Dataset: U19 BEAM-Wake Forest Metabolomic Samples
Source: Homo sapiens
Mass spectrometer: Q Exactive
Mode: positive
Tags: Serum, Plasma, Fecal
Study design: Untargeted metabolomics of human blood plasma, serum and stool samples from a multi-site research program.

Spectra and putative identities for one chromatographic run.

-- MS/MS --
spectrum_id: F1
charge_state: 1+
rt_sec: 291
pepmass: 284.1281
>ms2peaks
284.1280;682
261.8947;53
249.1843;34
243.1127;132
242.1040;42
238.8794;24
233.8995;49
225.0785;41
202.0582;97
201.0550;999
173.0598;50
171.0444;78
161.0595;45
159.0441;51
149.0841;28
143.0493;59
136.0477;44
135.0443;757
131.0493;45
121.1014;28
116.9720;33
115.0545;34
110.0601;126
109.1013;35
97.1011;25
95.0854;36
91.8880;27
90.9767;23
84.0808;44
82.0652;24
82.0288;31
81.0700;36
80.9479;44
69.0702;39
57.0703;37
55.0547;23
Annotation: Likely formula C17H17NO3 ([M+H]+, ion C17H18NO3+). Class: Benzodioxoles.
Structure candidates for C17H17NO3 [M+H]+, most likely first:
  O=C(C=CC=Cc1ccc2c(c1)OCO2)N1C=CCCC1 (in silico) (0.15)
  none of these (0.85)
Peak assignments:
  84.0808 C5H10N+
  110.0601 C6H8NO+
  131.0493 C9H7O+
  135.0443 C8H7O2+
  143.0493 C10H7O+
  159.0441 C10H7O2+
  161.0595 C10H9O2+
  171.0444 C11H7O2+
  173.0598 C11H9O2+
  201.0550 C12H9O3+ (loss of C5H9N)
  284.1280 C17H18NO3+ (precursor)

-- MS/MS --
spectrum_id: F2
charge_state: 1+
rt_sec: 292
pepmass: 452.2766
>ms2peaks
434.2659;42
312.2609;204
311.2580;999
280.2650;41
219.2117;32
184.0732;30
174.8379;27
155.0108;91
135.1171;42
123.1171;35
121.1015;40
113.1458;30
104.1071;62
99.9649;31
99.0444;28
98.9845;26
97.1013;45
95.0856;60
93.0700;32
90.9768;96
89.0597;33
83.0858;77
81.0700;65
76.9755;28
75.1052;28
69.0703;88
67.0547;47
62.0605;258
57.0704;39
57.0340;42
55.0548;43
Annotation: Lipid: LPE 16:1 (C21H42NO7P, [M+H]+). The chain is known only by its carbons and double bonds.
Peak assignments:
  55.0548 C4H7+
  57.0340 C3H5O+
  62.0605 C2H8NO+
  67.0547 C5H7+
  69.0703 C5H9+
  81.0700 C6H9+
  83.0858 C6H11+
  95.0856 C7H11+
  97.1013 C7H13+
  135.1171 C10H15+
  155.0108 C3H8O5P+
  311.2580 C19H35O3+
  434.2659 C21H41NO6P+ (loss of H2O)

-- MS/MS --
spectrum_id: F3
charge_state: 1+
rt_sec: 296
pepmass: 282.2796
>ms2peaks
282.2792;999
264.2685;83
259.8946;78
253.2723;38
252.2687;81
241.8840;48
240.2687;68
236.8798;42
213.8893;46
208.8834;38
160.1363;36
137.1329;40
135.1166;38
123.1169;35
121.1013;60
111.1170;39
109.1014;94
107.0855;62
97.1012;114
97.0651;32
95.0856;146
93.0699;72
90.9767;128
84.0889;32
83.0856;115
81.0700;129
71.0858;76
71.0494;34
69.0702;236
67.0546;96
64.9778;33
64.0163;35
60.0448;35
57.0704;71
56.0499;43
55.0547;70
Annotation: Ion formula C18H36NO+; adduct and structure open.
Structure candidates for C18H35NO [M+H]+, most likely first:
  2-aminooctadec-9-enal, CCCCCCCCC=CCCCCCCC(N)C=O (0.20)
  none of these (0.80)
Peak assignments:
  55.0547 C4H7+
  56.0499 C3H6N+
  57.0704 C4H9+
  60.0448 C2H6NO+
  67.0546 C5H7+
  69.0702 C5H9+
  71.0494 C4H7O+
  71.0858 C5H11+
  81.0700 C6H9+
  83.0856 C6H11+
  93.0699 C7H9+
  95.0856 C7H11+
  97.0651 C6H9O+
  97.1012 C7H13+
  107.0855 C8H11+
  109.1014 C8H13+
  111.1170 C8H15+
  121.1013 C9H13+
  123.1169 C9H15+
  135.1166 C10H15+
  137.1329 C10H17+
  240.2687 C16H34N+ (loss of C2H2O)
  252.2687 C17H34N+ (loss of CH2O)
  264.2685 C18H34N+ (loss of H2O)
  282.2792 C18H36NO+ (precursor)

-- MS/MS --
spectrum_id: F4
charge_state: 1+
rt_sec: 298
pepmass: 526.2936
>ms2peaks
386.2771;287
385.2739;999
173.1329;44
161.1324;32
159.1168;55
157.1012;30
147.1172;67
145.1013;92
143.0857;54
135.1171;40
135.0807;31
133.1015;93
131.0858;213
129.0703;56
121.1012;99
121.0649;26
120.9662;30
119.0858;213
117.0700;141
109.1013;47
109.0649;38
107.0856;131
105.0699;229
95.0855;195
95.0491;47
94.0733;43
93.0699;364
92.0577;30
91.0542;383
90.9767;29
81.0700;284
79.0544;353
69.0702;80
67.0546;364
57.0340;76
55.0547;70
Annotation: LPE 22:6, C27H44NO7P, [M+H]+; lysophosphatidylethanolamine by its class-specific fragments.
Peak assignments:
  55.0547 C4H7+
  57.0340 C3H5O+
  67.0546 C5H7+
  69.0702 C5H9+
  79.0544 C6H7+
  81.0700 C6H9+
  91.0542 C7H7+
  93.0699 C7H9+
  95.0491 C6H7O+
  95.0855 C7H11+
  105.0699 C8H9+
  107.0856 C8H11+
  109.1013 C8H13+
  117.0700 C9H9+
  119.0858 C9H11+
  121.1012 C9H13+
  129.0703 C10H9+
  131.0858 C10H11+
  133.1015 C10H13+
  143.0857 C11H11+
  145.1013 C11H13+
  147.1172 C11H15+
  159.1168 C12H15+
  173.1329 C13H17+
  385.2739 C25H37O3+

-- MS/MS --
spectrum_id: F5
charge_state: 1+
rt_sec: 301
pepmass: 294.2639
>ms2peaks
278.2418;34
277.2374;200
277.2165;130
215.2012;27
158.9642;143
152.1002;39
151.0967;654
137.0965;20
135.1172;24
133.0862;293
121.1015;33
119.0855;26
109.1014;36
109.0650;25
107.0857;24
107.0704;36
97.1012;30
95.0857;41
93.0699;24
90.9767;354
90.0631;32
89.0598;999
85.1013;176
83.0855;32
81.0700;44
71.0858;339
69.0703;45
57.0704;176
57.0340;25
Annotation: Likely formula C15H32O4 ([M+NH4]+, ion C15H36NO4+). Class: Organooxygen compounds.
Structure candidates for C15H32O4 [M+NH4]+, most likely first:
  2-[2-(2-nonoxyethoxy)ethoxy]ethanol, CCCCCCCCCOCCOCCOCCO (0.49)
  2-[2-[2-(7-methyloctoxy)ethoxy]ethoxy]ethanol, CC(C)CCCCCCOCCOCCOCCO (0.04)
  2-[2-[2-(6-methyloctoxy)ethoxy]ethoxy]ethanol, CCC(C)CCCCCOCCOCCOCCO (0.04)
  none of these (0.43)
Peak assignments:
  57.0704 C4H9+
  69.0703 C5H9+
  71.0858 C5H11+
  81.0700 C6H9+
  85.1013 C6H13+
  95.0857 C7H11+
  151.0967 C6H15O4+
  277.2374 C15H33O4+ (loss of NH3)

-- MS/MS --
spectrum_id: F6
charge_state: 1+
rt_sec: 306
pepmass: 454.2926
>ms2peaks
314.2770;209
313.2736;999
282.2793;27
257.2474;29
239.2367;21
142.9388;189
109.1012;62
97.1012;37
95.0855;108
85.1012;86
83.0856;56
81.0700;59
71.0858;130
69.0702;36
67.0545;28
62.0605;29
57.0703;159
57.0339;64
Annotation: LPE 16:0, C21H44NO7P, [M+H]+; lysophosphatidylethanolamine by its class-specific fragments.
Peak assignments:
  57.0339 C3H5O+
  57.0703 C4H9+
  71.0858 C5H11+
  81.0700 C6H9+
  83.0856 C6H11+
  85.1012 C6H13+
  95.0855 C7H11+
  109.1012 C8H13+
  313.2736 C19H37O3+

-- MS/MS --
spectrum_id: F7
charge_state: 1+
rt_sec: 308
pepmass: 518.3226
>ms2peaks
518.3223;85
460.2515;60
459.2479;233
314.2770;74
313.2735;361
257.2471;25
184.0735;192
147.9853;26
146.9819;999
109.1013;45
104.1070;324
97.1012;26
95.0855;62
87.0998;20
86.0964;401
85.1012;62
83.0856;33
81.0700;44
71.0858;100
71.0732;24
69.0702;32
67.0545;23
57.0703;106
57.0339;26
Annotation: Lipid LPC 16:0 (C24H50NO7P, [M+Na]+), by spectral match.
Peak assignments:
  57.0339 C3H5O+
  57.0703 C4H9+
  67.0545 C5H7+
  69.0702 C5H9+
  71.0858 C5H11+
  81.0700 C6H9+
  83.0856 C6H11+
  85.1012 C6H13+
  86.0964 C5H12N+
  95.0855 C7H11+
  97.1012 C7H13+
  104.1070 C5H14NO+
  109.1013 C8H13+
  146.9819 C2H5NaO4P+
  313.2735 C19H37O3+
  459.2479 C21H41NaO7P+ (loss of C3H9N)
  518.3223 C24H50NNaO7P+ (precursor)

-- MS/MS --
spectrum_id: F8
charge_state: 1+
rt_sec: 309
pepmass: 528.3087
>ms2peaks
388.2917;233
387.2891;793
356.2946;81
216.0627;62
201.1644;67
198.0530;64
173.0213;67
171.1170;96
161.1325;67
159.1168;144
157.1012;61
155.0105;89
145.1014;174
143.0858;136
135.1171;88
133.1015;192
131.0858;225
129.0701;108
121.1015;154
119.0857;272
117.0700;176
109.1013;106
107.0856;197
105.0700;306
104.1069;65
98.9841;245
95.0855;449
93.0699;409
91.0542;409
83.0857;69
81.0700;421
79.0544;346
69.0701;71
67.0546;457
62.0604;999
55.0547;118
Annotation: LPE 22:5, C27H46NO7P, [M+H]+; lysophosphatidylethanolamine by its class-specific fragments.
Peak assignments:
  55.0547 C4H7+
  62.0604 C2H8NO+
  67.0546 C5H7+
  69.0701 C5H9+
  79.0544 C6H7+
  81.0700 C6H9+
  83.0857 C6H11+
  91.0542 C7H7+
  93.0699 C7H9+
  95.0855 C7H11+
  98.9841 H4O4P+
  105.0700 C8H9+
  107.0856 C8H11+
  109.1013 C8H13+
  117.0700 C9H9+
  119.0857 C9H11+
  121.1015 C9H13+
  129.0701 C10H9+
  131.0858 C10H11+
  133.1015 C10H13+
  135.1171 C10H15+
  143.0858 C11H11+
  145.1014 C11H13+
  155.0105 C3H8O5P+
  157.1012 C12H13+
  159.1168 C12H15+
  161.1325 C12H17+
  171.1170 C13H15+
  173.0213 C3H10O6P+
  198.0530 C5H13NO5P+
  201.1644 C15H21+
  216.0627 C5H15NO6P+
  356.2946 C24H38NO+
  387.2891 C25H39O3+

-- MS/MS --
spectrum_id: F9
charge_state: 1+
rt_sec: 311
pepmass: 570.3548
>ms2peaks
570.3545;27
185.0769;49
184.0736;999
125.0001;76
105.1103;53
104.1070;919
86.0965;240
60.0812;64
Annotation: [M+H]+ of LPC 22:5, C30H52NO7P (rule-based lipid annotation).
Peak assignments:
  60.0812 C3H10N+
  86.0965 C5H12N+
  104.1070 C5H14NO+
  125.0001 C2H6O4P+
  184.0736 C5H15NO4P+
  570.3545 C30H53NO7P+ (precursor)

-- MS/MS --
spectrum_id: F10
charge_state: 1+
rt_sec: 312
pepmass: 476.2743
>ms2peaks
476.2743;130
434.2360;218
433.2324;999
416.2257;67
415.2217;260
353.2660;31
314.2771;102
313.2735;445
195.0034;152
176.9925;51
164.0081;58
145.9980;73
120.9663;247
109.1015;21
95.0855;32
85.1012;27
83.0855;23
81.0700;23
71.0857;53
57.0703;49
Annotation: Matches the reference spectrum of LPE 16:0: C21H44NO7P, ion [M+Na]+.
Peak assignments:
  57.0703 C4H9+
  71.0857 C5H11+
  81.0700 C6H9+
  83.0855 C6H11+
  85.1012 C6H13+
  95.0855 C7H11+
  109.1015 C8H13+
  145.9980 C2H6NNaO3P+
  164.0081 C2H8NNaO4P+
  176.9925 C3H7NaO5P+
  195.0034 C3H9NaO6P+
  313.2735 C19H37O3+
  353.2660 C19H38NaO4+
  415.2217 C19H37NaO6P+ (loss of C2H7NO)
  433.2324 C19H39NaO7P+ (loss of C2H5N)
  476.2743 C21H44NNaO7P+ (precursor)

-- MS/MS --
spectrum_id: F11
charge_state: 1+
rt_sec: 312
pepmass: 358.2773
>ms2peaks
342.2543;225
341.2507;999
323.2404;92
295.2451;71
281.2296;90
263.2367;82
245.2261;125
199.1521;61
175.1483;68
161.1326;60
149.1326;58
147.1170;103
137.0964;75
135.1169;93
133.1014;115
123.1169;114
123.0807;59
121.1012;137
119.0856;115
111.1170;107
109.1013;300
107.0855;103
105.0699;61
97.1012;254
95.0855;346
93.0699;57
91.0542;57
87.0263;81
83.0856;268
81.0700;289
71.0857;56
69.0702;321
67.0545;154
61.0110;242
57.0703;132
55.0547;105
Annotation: Best ion formula, uncertain: C20H40NO2S+. Another ion of the same compound would help confirm this.
Peak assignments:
  55.0547 C4H7+
  57.0703 C4H9+
  61.0110 C2H5S+
  67.0545 C5H7+
  69.0702 C5H9+
  71.0857 C5H11+
  81.0700 C6H9+
  83.0856 C6H11+
  87.0263 C4H7S+
  91.0542 C7H7+
  93.0699 C7H9+
  95.0855 C7H11+
  97.1012 C7H13+
  105.0699 C8H9+
  107.0855 C8H11+
  109.1013 C8H13+
  111.1170 C8H15+
  119.0856 C9H11+
  121.1012 C9H13+
  123.0807 C8H11O+
  123.1169 C9H15+
  133.1014 C10H13+
  135.1169 C10H15+
  137.0964 C9H13O+
  147.1170 C11H15+
  149.1326 C11H17+
  161.1326 C12H17+
  175.1483 C13H19+
  199.1521 C12H23S+
  245.2261 C18H29+
  263.2367 C18H31O+ (loss of C2H9NOS)
  281.2296 C18H33S+ (loss of C2H7NO2)
  295.2451 C19H35S+ (loss of CH5NO2)
  323.2404 C20H35OS+ (loss of H2O + NH3)
  341.2507 C20H37O2S+ (loss of NH3)

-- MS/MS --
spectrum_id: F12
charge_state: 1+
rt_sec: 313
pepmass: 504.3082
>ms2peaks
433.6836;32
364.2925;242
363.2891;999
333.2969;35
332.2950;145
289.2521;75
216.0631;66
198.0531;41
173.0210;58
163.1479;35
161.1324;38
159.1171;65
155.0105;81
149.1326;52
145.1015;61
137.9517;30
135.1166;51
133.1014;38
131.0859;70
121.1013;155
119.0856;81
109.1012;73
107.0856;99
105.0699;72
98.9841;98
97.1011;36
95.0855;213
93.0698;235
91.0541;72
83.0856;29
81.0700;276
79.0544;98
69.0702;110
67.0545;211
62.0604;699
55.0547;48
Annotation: Lipid: LPE 20:3 (C25H46NO7P, [M+H]+).
Peak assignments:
  55.0547 C4H7+
  62.0604 C2H8NO+
  67.0545 C5H7+
  69.0702 C5H9+
  79.0544 C6H7+
  81.0700 C6H9+
  91.0541 C7H7+
  93.0698 C7H9+
  95.0855 C7H11+
  98.9841 H4O4P+
  105.0699 C8H9+
  107.0856 C8H11+
  109.1012 C8H13+
  119.0856 C9H11+
  121.1013 C9H13+
  131.0859 C10H11+
  135.1166 C10H15+
  145.1015 C11H13+
  149.1326 C11H17+
  155.0105 C3H8O5P+
  159.1171 C12H15+
  173.0210 C3H10O6P+
  198.0531 C5H13NO5P+
  216.0631 C5H15NO6P+
  289.2521 C20H33O+
  332.2950 C22H38NO+
  363.2891 C23H39O3+

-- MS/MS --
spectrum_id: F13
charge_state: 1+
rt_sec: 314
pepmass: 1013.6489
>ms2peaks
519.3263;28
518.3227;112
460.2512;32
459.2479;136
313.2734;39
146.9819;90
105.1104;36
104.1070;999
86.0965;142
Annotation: Ion formula C48H100N2NaO14P2+; adduct and structure open. Class: Glycerophospholipids.
Peak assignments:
  86.0965 C5H12N+
  104.1070 C5H14NO+
  146.9819 C2H5NaO4P+
  518.3227 C24H50NNaO7P+

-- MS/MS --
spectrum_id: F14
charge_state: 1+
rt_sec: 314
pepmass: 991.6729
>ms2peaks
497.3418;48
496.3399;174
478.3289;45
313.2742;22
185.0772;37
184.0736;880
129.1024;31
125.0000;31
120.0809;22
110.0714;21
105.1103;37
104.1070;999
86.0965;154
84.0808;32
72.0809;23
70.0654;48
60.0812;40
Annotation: Ion formula C48H101N2O14P2+; adduct and structure open. Class: Glycerophospholipids.
Peak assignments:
  70.0654 C4H8N+
  86.0965 C5H12N+
  104.1070 C5H14NO+
  184.0736 C5H15NO4P+
  478.3289 C24H49NO6P+
  496.3399 C24H51NO7P+

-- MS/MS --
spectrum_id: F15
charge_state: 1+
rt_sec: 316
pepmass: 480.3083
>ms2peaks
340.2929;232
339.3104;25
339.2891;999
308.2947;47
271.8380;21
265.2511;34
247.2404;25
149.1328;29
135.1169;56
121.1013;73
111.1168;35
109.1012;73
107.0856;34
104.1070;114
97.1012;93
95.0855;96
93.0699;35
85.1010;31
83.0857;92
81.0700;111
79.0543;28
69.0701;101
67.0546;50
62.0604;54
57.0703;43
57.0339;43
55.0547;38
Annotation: lysophosphatidylethanolamine; LPE 18:1; C23H46NO7P; [M+H]+.
Peak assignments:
  57.0339 C3H5O+
  57.0703 C4H9+
  62.0604 C2H8NO+
  67.0546 C5H7+
  69.0701 C5H9+
  81.0700 C6H9+
  83.0857 C6H11+
  95.0855 C7H11+
  97.1012 C7H13+
  109.1012 C8H13+
  121.1013 C9H13+
  135.1169 C10H15+
  308.2947 C20H38NO+
  339.2891 C21H39O3+

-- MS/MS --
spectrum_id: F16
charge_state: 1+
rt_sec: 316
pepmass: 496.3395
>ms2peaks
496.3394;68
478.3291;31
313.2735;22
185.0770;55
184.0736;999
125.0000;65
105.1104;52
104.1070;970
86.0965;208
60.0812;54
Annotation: LPC 16:0, C24H50NO7P, [M+H]+; lysophosphatidylcholine by its class-specific fragments.
Peak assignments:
  60.0812 C3H10N+
  86.0965 C5H12N+
  104.1070 C5H14NO+
  125.0000 C2H6O4P+
  184.0736 C5H15NO4P+
  496.3394 C24H51NO7P+ (precursor)

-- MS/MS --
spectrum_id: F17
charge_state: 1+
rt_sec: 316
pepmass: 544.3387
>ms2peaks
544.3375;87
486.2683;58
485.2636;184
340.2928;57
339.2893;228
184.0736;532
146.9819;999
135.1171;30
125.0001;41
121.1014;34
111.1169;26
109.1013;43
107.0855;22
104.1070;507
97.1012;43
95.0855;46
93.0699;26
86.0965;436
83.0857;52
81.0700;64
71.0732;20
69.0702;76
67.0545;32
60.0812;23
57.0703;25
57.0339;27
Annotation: [M+Na]+ of C26H52NO7P. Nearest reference: LPC 18:1; the fit is partial.
Peak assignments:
  81.0700 C6H9+
  83.0857 C6H11+
  86.0965 C5H12N+
  95.0855 C7H11+
  97.1012 C7H13+
  104.1070 C5H14NO+
  109.1013 C8H13+
  135.1171 C10H15+
  146.9819 C2H5NaO4P+
  339.2893 C21H39O3+
  485.2636 C23H43NaO7P+ (loss of C3H9N)
  544.3375 C26H52NNaO7P+ (precursor)

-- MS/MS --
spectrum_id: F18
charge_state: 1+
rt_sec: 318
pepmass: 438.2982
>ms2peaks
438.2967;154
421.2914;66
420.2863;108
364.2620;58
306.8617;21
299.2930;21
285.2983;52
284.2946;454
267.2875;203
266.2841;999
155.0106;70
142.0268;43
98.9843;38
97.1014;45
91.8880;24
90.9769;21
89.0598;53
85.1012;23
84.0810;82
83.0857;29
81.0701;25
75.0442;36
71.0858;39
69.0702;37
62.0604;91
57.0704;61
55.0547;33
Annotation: C21H44NO6P, [M+H]+: LPE O-16:1 or an isomer (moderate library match). The chain is known only by its carbons and double bonds.
Peak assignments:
  81.0701 C6H9+
  83.0857 C6H11+
  84.0810 C5H10N+
  85.1012 C6H13+
  97.1014 C7H13+
  98.9843 H4O4P+
  142.0268 C2H9NO4P+
  155.0106 C3H8O5P+
  266.2841 C18H36N+
  284.2946 C18H38NO+
  364.2620 C18H39NO4P+ (loss of C3H6O2)
  420.2863 C21H43NO5P+ (loss of H2O)
  438.2967 C21H45NO6P+ (precursor)
